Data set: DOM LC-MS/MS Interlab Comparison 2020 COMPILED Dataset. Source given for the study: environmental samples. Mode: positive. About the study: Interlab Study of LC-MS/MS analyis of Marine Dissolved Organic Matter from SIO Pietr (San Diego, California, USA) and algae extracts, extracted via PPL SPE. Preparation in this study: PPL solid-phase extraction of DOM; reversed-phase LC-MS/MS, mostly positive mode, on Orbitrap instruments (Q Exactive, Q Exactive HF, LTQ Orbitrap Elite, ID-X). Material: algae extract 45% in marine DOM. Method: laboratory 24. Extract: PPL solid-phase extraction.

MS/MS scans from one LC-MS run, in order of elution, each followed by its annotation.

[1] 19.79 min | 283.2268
81.070/0.15 C6H9+; 95.086/0.18 C7H11+; 97.101/0.07 C7H13+; 107.086/0.07 C8H11+;
109.101/0.19 C8H13+; 121.101/0.15 C9H13+; 123.117/0.10 C9H15+; 125.096/0.07 C8H13O+;
133.101/0.08 C10H13+; 135.117/0.12 C10H15+; 139.112/0.10 C9H15O+; 147.117/0.13 C11H15+;
149.133/0.11 C11H17+; 161.133/0.09; 215.180/0.20 C16H23+; 233.190/0.25 C16H25O+;
251.201/1.00 C16H27O2+; 283.227/0.24 C17H31O3+ precursor
Ion formula C17H31O3+; adduct and structure open.

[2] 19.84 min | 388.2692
95.086/0.09 C7H11+; 121.101/0.22 C9H13+; 147.117/0.14 C11H15+; 167.107/0.12 C10H15O2+;
179.107/0.11 C11H15O2+; 193.122/0.10 C12H17O2+; 201.164/0.10 C15H21+; 225.164/0.13 C17H21+;
237.185/0.09 C15H25O2+; 243.175/0.24 C17H23O+; 261.185/1.00 C17H25O2+; 271.169/0.08 C18H23O2+;
275.201/0.33 C18H27O2+; 289.180/0.23 C18H25O3+; 307.020/0.09; 307.190/0.70 C18H27O4+;
321.206/0.23 C19H29O4+; 339.217/0.29 C19H31O5+
C20H38NO6+; most likely C20H34O6 as [M+NH4]+. No structure assigned.

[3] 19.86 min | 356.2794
95.086/0.05 C7H11+; 99.081/0.06 C6H11O+; 140.107/0.26 C8H14NO+; 141.091/0.06 C8H13O2+;
158.118/1.00 C8H16NO2+; 176.128/0.53 C8H18NO3+; 217.108/0.05; 289.180/0.05;
338.269/0.25 C20H36NO3+; 356.280/0.67 C20H38NO4+ precursor
Ion formula C20H38NO4+; adduct and structure open.

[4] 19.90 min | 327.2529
81.070/0.28 C6H9+; 93.070/0.30 C7H9+; 95.086/0.24 C7H11+; 98.984/0.30;
107.086/0.21 C8H11+; 109.101/0.25 C8H13+; 121.101/1.00 C9H13+; 125.096/0.26 C8H13O+;
133.101/0.18 C10H13+; 135.117/0.17 C10H15+; 139.112/0.19 C9H15O+; 140.120/0.30;
149.096/0.19 C10H13O+; 167.107/0.35 C10H15O2+; 277.216/0.79 C18H29O2+; 295.227/0.22 C18H31O3+;
309.242/0.26 C19H33O3+; 313.030/0.33
C19H35O4+; most likely C19H34O4 as [M+H]+. No structure assigned.

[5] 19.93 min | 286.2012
107.086/0.04 C8H11+; 135.081/0.29 C9H11O+; 135.117/0.05 C10H15+; 149.132/0.06 C11H17+;
163.148/0.06 C12H19+; 173.133/0.09 C13H17+; 177.091/0.06; 177.128/0.04 C12H17O+;
191.143/0.34 C13H19O+; 195.102/0.08; 195.138/0.36 C12H19O2+; 201.128/0.07 C14H17O+;
219.138/1.00 C14H19O2+; 236.173/0.07; 251.164/0.41 C15H23O3+; 254.184/0.04;
254.212/0.24; 269.175/0.70 C15H25O4+
Ion formula C15H28NO4+; adduct and structure open.
